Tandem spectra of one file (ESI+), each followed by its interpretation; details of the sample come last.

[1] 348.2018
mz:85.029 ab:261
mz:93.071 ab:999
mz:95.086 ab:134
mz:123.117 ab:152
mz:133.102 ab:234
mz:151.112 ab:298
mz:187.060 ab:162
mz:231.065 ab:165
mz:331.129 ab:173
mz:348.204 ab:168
Ion C16H30NO7+, likely [M+NH4]+ of C16H26O7; structure open. Eluted at 440 s.
Peak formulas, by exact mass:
m/z 348.204 precursor
m/z 187.060 C8H11O5+
m/z 151.112 C10H15O+
m/z 133.102 C10H13+
m/z 123.117 C9H15+
m/z 95.086 C7H11+
m/z 93.071 C7H9+
m/z 85.029 C4H5O2+

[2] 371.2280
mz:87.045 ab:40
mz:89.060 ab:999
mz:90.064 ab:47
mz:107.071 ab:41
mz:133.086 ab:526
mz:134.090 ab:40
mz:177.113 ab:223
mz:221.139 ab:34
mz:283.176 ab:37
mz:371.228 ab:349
Octaethylene glycol, OCCOCCOCCOCCOCCOCCOCCOCCO; C16H34O9, [M+H]+. No standard was run. Eluted at 442 s.
Peak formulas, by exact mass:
m/z 371.228 precursor
m/z 177.113 C8H17O4+ (piece *CCOCCOCCOCCO)
m/z 133.086 C6H13O3+ (piece *CCOCCOCCO)
m/z 107.071 C4H11O3+ (piece *OCCOCCO)
m/z 89.060 C4H9O2+ (piece *CCOCCO)
m/z 87.045 C4H7O2+
Possible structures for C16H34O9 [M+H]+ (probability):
Octaethylene glycol, OCCOCCOCCOCCOCCOCCOCCOCCO (0.92)
other (0.08)

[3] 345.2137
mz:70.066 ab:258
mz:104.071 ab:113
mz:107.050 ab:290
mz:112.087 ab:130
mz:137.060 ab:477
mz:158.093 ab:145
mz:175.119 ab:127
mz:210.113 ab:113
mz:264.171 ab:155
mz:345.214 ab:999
Ion C15H29N4O5+, likely [M+H]+ of C15H28N4O5; structure open. Eluted at 442 s.
Peak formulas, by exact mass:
m/z 345.214 precursor
m/z 264.171 C14H22N3O2+ (CH7NO3 lost)
m/z 210.113 C11H16NO3+
m/z 175.119 C6H15N4O2+
m/z 158.093 C6H12N3O2+
m/z 137.060 C8H9O2+
m/z 112.087 C5H10N3+
m/z 107.050 C7H7O+
m/z 104.071 C4H10NO2+
m/z 70.066 C4H8N+
Possible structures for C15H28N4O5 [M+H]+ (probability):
N=C(N)NCCCC(NC(=O)CCCCCCCC(=O)O)C(=O)O (in silico) (0.21)
other (0.79)

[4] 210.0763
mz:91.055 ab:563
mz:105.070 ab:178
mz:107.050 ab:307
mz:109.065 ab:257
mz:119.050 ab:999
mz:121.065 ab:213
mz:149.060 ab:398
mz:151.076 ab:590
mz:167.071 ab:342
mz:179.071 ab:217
Ion C10H12NO4+, likely [M+H]+ of C10H11NO4; structure open. Eluted at 443 s.
Peak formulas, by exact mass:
m/z 167.071 C9H11O3+ (HNCO lost)
m/z 151.076 C9H11O2+ (CHNO2 lost)
m/z 149.060 C9H9O2+ (CH3NO2 lost)
m/z 121.065 C8H9O+ (C2H3NO3 lost)
m/z 119.050 C8H7O+ (C2H5NO3 lost)
m/z 109.065 C7H9O+
m/z 107.050 C7H7O+
m/z 105.070 C8H9+
m/z 91.055 C7H7+

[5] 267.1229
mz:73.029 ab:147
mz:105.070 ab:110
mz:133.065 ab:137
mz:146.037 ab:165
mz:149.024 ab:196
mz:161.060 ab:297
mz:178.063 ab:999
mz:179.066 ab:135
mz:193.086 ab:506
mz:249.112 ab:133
Composition C14H19O5+; not identified further. Eluted at 444 s.
Peak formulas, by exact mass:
m/z 193.086 C11H13O3+ (C3H6O2 lost)
m/z 178.063 C10H10O3+•
m/z 161.060 C10H9O2+
m/z 149.024 C8H5O3+
m/z 146.037 C9H6O2+•
m/z 133.065 C9H9O+
m/z 105.070 C8H9+
m/z 73.029 C3H5O2+

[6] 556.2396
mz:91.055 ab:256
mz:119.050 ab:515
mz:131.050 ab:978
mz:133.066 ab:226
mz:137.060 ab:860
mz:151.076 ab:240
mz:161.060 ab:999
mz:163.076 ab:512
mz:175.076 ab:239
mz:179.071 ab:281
Composition C26H38NO12+; not identified further. Eluted at 444 s.
Peak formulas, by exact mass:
m/z 179.071 C10H11O3+
m/z 175.076 C11H11O2+
m/z 163.076 C10H11O2+
m/z 161.060 C10H9O2+
m/z 151.076 C9H11O2+
m/z 137.060 C8H9O2+
m/z 133.066 C9H9O+
m/z 131.050 C9H7O+
m/z 119.050 C8H7O+
m/z 91.055 C7H7+

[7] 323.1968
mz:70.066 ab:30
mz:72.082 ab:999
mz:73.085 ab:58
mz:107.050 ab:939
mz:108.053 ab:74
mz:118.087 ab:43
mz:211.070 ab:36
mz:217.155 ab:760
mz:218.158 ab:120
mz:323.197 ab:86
Ion C17H27N2O4+, likely [M+H]+ of C17H26N2O4; structure open. Eluted at 445 s.
Peak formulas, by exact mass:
m/z 323.197 precursor
m/z 217.155 C10H21N2O3+
m/z 118.087 C5H12NO2+
m/z 107.050 C7H7O+
m/z 72.082 C4H10N+

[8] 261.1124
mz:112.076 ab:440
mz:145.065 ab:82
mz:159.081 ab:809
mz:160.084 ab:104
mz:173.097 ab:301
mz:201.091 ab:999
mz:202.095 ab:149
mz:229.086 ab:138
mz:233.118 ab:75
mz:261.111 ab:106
Composition C15H17O4+; not identified further. Eluted at 445 s.
Peak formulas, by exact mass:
m/z 261.111 precursor
m/z 233.118 C14H17O3+ (CO lost)
m/z 229.086 C14H13O3+ (CH4O lost)
m/z 201.091 C13H13O2+ (C2H4O2 lost)
m/z 173.097 C12H13O+ (C3H4O3 lost)
m/z 159.081 C11H11O+
m/z 145.065 C10H9O+

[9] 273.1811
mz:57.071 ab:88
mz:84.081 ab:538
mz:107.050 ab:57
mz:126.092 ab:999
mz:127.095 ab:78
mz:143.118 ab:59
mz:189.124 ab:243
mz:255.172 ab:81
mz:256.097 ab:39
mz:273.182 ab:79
Ion C13H25N2O4+, likely [M+H]+ of C13H24N2O4; structure open. Eluted at 445 s.
Peak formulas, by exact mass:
m/z 273.182 precursor
m/z 255.172 C13H23N2O3+ (H2O lost)
m/z 189.124 C8H17N2O3+ (C5H8O lost)
m/z 143.118 C7H15N2O+
m/z 126.092 C7H12NO+
m/z 107.050 C7H7O+
m/z 84.081 C5H10N+
m/z 57.071 C4H9+
Possible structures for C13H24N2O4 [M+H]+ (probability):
CCCCC(=O)NC(CCCCNC(C)=O)C(=O)O (in silico) (0.15)
2-acetamido-6-(pentanoylamino)hexanoic acid, CCCCC(=O)NCCCCC(NC(C)=O)C(=O)O (0.10)
CC(=O)NCCCCC(NC(=O)CC(C)C)C(=O)O (in silico) (0.03)
other (0.72)

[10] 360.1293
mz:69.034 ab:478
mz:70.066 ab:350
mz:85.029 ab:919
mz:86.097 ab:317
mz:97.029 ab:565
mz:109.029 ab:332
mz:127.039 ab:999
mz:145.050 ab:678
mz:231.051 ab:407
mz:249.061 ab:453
Composition C15H22NO9+; not identified further. Eluted at 446 s.
Peak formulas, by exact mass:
m/z 249.061 C9H13O8+
m/z 231.051 C9H11O7+
m/z 145.050 C6H9O4+
m/z 127.039 C6H7O3+
m/z 109.029 C6H5O2+
m/z 97.029 C5H5O2+
m/z 85.029 C4H5O2+
m/z 69.034 C4H5O+

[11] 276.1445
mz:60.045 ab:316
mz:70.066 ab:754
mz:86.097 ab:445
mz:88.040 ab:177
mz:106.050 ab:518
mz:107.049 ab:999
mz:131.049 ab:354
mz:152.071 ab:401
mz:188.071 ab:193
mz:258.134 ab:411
Ion C12H22NO6+, likely [M+H]+ of C12H21NO6; structure open. Eluted at 448 s.
Peak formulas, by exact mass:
m/z 258.134 C12H20NO5+ (H2O lost)
m/z 188.071 C11H10NO2+ (CH12O4 lost)
m/z 131.049 C9H7O+
m/z 107.049 C7H7O+
m/z 106.050 C3H8NO3+
m/z 88.040 C3H6NO2+
m/z 86.097 C5H12N+
m/z 70.066 C4H8N+
m/z 60.045 C2H6NO+
Possible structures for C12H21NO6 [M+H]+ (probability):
O=C(O)CCCCCCCC(=O)NC(CO)C(=O)O (in silico) (0.11)
other (0.89)

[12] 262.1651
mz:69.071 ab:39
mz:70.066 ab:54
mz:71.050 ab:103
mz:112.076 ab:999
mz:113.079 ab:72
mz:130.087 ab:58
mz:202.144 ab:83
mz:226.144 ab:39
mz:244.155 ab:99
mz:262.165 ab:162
Ion C12H24NO5+, likely [M+H]+ of C12H23NO5; structure open. Eluted at 448 s.
Peak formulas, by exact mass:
m/z 262.165 precursor
m/z 244.155 C12H22NO4+ (H2O lost)
m/z 202.144 C10H20NO3+ (C2H4O2 lost)
m/z 130.087 C6H12NO2+
m/z 112.076 C6H10NO+
m/z 71.050 C4H7O+
m/z 70.066 C4H8N+

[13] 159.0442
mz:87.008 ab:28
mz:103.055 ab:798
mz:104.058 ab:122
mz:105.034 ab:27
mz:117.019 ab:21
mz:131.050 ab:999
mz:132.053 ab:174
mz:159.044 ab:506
Composition C10H7O2+; not identified further. Eluted at 448 s.
Peak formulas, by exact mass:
m/z 159.044 precursor
m/z 131.050 C9H7O+ (CO lost)
m/z 103.055 C8H7+ (C2O2 lost)

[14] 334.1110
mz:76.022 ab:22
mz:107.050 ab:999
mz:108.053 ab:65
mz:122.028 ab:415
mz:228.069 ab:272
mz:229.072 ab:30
Ion C17H20NO4S+, likely [M+H]+ of C17H19NO4S; structure open. Eluted at 448 s.
Peak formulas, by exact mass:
m/z 228.069 C10H14NO3S+
m/z 122.028 C3H8NO2S+
m/z 107.050 C7H7O+

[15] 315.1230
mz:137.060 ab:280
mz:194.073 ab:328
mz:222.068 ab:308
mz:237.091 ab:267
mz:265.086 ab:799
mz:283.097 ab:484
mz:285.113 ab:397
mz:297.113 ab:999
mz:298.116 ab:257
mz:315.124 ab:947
Composition C18H19O5+; not identified further. Eluted at 449 s.
Peak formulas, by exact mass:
m/z 315.124 precursor
m/z 297.113 C18H17O4+ (H2O lost)
m/z 285.113 C17H17O4+ (CH2O lost)
m/z 283.097 C17H15O4+ (CH4O lost)
m/z 265.086 C17H13O3+ (CH6O2 lost)
m/z 237.091 C16H13O2+ (C2H6O3 lost)
m/z 222.068 C15H10O2+•
m/z 194.073 C14H10O+•
m/z 137.060 C8H9O2+

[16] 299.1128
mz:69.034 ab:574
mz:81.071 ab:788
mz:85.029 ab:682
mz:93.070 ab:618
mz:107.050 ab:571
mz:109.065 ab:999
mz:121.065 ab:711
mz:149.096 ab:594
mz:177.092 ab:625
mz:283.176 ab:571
Unassigned. Eluted at 449 s.

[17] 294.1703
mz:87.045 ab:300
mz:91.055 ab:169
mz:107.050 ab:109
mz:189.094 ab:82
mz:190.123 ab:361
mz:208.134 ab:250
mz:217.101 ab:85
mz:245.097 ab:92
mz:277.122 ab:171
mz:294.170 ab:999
Composition C16H24NO4+; not identified further. Eluted at 449 s.
Peak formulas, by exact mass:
m/z 294.170 precursor
m/z 208.134 C12H18NO2+ (C4H6O2 lost)
m/z 190.123 C12H16NO+
m/z 107.050 C7H7O+
m/z 91.055 C7H7+
m/z 87.045 C4H7O2+

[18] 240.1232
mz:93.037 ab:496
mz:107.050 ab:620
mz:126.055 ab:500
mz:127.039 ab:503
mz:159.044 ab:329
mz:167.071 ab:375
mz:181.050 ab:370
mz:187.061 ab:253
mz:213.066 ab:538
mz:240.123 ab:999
Composition C12H18NO4+; not identified further. Eluted at 450 s.
Peak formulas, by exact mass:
m/z 240.123 precursor
m/z 181.050 C9H9O4+ (C3H9N lost)
m/z 167.071 C9H11O3+ (C3H7NO lost)
m/z 159.044 C10H7O2+ (C2H11NO2 lost)
m/z 127.039 C6H7O3+
m/z 126.055 C6H8NO2+
m/z 107.050 C7H7O+

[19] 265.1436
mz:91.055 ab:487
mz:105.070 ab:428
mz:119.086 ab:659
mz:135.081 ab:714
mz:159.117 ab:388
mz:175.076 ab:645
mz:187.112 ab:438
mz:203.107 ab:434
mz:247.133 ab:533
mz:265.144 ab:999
Composition C15H21O4+; not identified further. Eluted at 451 s.
Peak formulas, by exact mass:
m/z 265.144 precursor
m/z 247.133 C15H19O3+ (H2O lost)
m/z 203.107 C13H15O2+ (C2H6O2 lost)
m/z 187.112 C13H15O+ (C2H6O3 lost)
m/z 175.076 C11H11O2+ (C4H10O2 lost)
m/z 159.117 C12H15+
m/z 135.081 C9H11O+
m/z 119.086 C9H11+
m/z 105.070 C8H9+
m/z 91.055 C7H7+

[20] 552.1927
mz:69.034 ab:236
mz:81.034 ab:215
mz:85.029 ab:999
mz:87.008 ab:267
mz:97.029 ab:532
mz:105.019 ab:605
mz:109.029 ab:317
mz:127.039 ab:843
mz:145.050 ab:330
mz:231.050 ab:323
Ion C22H34NO15+, likely [M+NH4]+ of C22H30O15; structure open. Eluted at 452 s.
Peak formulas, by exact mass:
m/z 231.050 C9H11O7+
m/z 145.050 C6H9O4+
m/z 127.039 C6H7O3+
m/z 109.029 C6H5O2+
m/z 105.019 C3H5O4+
m/z 97.029 C5H5O2+
m/z 87.008 C3H3O3+
m/z 85.029 C4H5O2+
m/z 81.034 C5H5O+
m/z 69.034 C4H5O+

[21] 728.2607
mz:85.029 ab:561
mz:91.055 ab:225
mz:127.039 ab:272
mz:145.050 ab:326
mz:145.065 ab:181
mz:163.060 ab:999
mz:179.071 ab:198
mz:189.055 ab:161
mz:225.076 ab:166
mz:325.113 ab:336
Composition C29H46NO20+; not identified further. Eluted at 453 s.
Peak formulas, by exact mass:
m/z 325.113 C12H21O10+
m/z 225.076 C11H13O5+
m/z 189.055 C11H9O3+
m/z 179.071 C10H11O3+
m/z 163.060 C6H11O5+
m/z 145.065 C10H9O+
m/z 145.050 C6H9O4+
m/z 127.039 C6H7O3+
m/z 91.055 C7H7+
m/z 85.029 C4H5O2+

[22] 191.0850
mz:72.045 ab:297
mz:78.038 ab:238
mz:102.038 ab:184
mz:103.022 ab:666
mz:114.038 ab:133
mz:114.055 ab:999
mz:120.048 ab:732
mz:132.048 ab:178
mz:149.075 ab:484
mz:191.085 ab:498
Composition C7H15N2O2S+; not identified further. Eluted at 454 s.
Peak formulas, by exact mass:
m/z 191.085 precursor
m/z 149.075 C5H13N2OS+ (C2H2O lost)
m/z 132.048 C5H10NOS+ (C2H5NO lost)
m/z 120.048 C4H10NOS+ (C3H5NO lost)
m/z 114.055 C5H8NO2+ (C2H7NS lost)
m/z 114.038 C5H8NS+ (C2H7NO2 lost)
m/z 103.022 C4H7OS+ (C3H8N2O lost)
m/z 102.038 C4H8NS+ (C3H7NO2 lost)
m/z 78.038 C2H8NS+
m/z 72.045 C3H6NO+

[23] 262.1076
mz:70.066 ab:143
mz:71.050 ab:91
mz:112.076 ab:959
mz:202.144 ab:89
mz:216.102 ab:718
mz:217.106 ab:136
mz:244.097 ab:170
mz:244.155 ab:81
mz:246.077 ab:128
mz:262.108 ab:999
Composition C14H16NO4+; not identified further. Eluted at 454 s.
Peak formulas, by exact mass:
m/z 262.108 precursor
m/z 246.077 C13H12NO4+ (CH4 lost)
m/z 244.097 C14H14NO3+ (H2O lost)
m/z 216.102 C13H14NO2+ (CH2O2 lost)
m/z 112.076 C6H10NO+
m/z 71.050 C4H7O+
m/z 70.066 C4H8N+

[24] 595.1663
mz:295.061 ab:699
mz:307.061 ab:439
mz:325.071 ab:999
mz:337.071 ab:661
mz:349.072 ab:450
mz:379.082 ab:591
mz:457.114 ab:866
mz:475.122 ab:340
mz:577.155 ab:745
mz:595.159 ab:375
Putatively Vicenin 2 (C27H30O15, [M+H]+): O=c1cc(-c2ccc(O)cc2)oc2c(C3OC(CO)C(O)C(O)C3O)c(O)c(C3OC(CO)C(O)C(O)C3O)c(O)c12 The isomer 5,7-dihydroxy-3-(4-hydroxyphenyl)-6,8-bis[3,4,5-trihydroxy-6-(hydroxymethyl)oxan-2-yl]chromen-4-one (O=c1c(-c2ccc(O)cc2)coc2c(C3OC(CO)C(O)C(O)C3O)c(O)c(C3OC(CO)C(O)C(O)C3O)c(O)c12) fits about as well. Eluted at 455 s.
Peak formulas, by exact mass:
m/z 457.114 C23H21O10+
m/z 325.071 C18H13O6+
m/z 307.061 C18H11O5+
m/z 295.061 C17H11O5+

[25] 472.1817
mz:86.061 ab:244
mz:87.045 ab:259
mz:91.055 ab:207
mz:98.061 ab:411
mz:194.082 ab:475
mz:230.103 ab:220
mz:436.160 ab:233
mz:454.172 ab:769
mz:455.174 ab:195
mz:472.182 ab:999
Ion C21H30NO11+, likely [M+H]+ of C21H29NO11; structure open. Eluted at 456 s.
Peak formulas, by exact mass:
m/z 472.182 precursor
m/z 454.172 C21H28NO10+ (H2O lost)
m/z 230.103 C10H16NO5+
m/z 194.082 C10H12NO3+
m/z 98.061 C5H8NO+
m/z 91.055 C7H7+
m/z 87.045 C4H7O2+
m/z 86.061 C4H8NO+

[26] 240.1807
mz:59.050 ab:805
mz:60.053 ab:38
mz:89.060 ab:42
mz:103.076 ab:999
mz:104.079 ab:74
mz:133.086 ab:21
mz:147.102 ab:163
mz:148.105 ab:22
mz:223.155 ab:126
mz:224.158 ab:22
Tetraglyme, COCCOCCOCCOCCOC; C10H22O5, [M+NH4]+. No standard was run. Likely class: Organooxygen compounds. Eluted at 457 s.
Peak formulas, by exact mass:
m/z 223.155 C10H23O5+ (NH3 lost)
m/z 147.102 C7H15O3+ (piece *CCOCCOCCOC)
m/z 103.076 C5H11O2+ (piece *CCOCCOC)
m/z 89.060 C4H9O2+ (piece *COCCOC)
m/z 59.050 C3H7O+
Possible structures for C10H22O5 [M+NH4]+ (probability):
Tetraglyme, COCCOCCOCCOCCOC (0.98)
other (0.02)

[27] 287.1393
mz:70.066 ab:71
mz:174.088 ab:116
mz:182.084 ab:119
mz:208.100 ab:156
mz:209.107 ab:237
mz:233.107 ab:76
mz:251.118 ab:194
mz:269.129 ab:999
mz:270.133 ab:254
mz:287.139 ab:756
Ion C16H19N2O3+, likely [M+H]+ of C16H18N2O3; structure open. Eluted at 457 s.
Peak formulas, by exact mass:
m/z 287.139 precursor
m/z 269.129 C16H17N2O2+ (H2O lost)
m/z 208.100 C14H12N2+•
m/z 182.084 C12H10N2+•
m/z 70.066 C4H8N+
Possible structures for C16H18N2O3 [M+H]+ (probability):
5-(9H-pyrido[3,4-b]indol-1-yl)pentane-1,2,5-triol, OCC(O)CCC(O)c1nccc2c1[nH]c1ccccc12 (in silico) (0.07)
CC(C(O)CO)C(O)c1nccc2c1[nH]c1ccccc12 (in silico) (0.05)
OCC(O)C(O)CCc1nccc2c1[nH]c1ccccc12 (in silico) (0.03)
other (0.85)

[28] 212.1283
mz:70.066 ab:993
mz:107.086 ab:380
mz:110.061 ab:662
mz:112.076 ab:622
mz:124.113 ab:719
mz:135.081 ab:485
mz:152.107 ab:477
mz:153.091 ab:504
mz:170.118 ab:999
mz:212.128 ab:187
Composition C11H18NO3+; not identified further. Eluted at 457 s.
Peak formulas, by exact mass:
m/z 212.128 precursor
m/z 170.118 C9H16NO2+ (C2H2O lost)
m/z 153.091 C9H13O2+ (C2H5NO lost)
m/z 152.107 C9H14NO+ (C2H4O2 lost)
m/z 135.081 C9H11O+ (C2H7NO2 lost)
m/z 124.113 C8H14N+ (C3H4O3 lost)
m/z 112.076 C6H10NO+
m/z 110.061 C6H8NO+
m/z 107.086 C8H11+
m/z 70.066 C4H8N+

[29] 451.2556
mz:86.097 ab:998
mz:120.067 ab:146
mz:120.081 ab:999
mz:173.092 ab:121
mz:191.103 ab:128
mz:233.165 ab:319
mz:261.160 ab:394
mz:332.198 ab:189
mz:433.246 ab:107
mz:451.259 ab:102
Ion C22H35N4O6+, likely [M+H]+ of C22H34N4O6; structure open. Eluted at 457 s.
Peak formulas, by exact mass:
m/z 451.259 precursor
m/z 433.246 C22H33N4O5+ (H2O lost)
m/z 332.198 C18H26N3O3+
m/z 261.160 C15H21N2O2+
m/z 233.165 C14H21N2O+
m/z 191.103 C7H15N2O4+
m/z 173.092 C7H13N2O3+
m/z 120.081 C8H10N+
m/z 86.097 C5H12N+
Possible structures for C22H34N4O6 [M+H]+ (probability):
CCC(C)C(N)C(=O)NC(Cc1ccccc1)C(=O)NC(C)C(=O)NC(C(=O)O)C(C)O (in silico) (0.14)
other (0.86)

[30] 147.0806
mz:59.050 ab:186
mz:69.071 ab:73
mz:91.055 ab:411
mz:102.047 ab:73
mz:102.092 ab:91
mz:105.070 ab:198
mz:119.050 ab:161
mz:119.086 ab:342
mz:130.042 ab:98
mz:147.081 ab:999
Level 4: C10H11O+. Eluted at 457 s.
Peak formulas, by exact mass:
m/z 147.081 precursor
m/z 119.086 C9H11+ (CO lost)
m/z 119.050 C8H7O+ (C2H4 lost)
m/z 105.070 C8H9+ (C2H2O lost)
m/z 102.047 C8H6+•
m/z 91.055 C7H7+ (C3H4O lost)
m/z 59.050 C3H7O+ (C7H4 lost)

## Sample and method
Species: Cyrtopodium glutiniferum
Instrument: Q Exactive Plus
Preparation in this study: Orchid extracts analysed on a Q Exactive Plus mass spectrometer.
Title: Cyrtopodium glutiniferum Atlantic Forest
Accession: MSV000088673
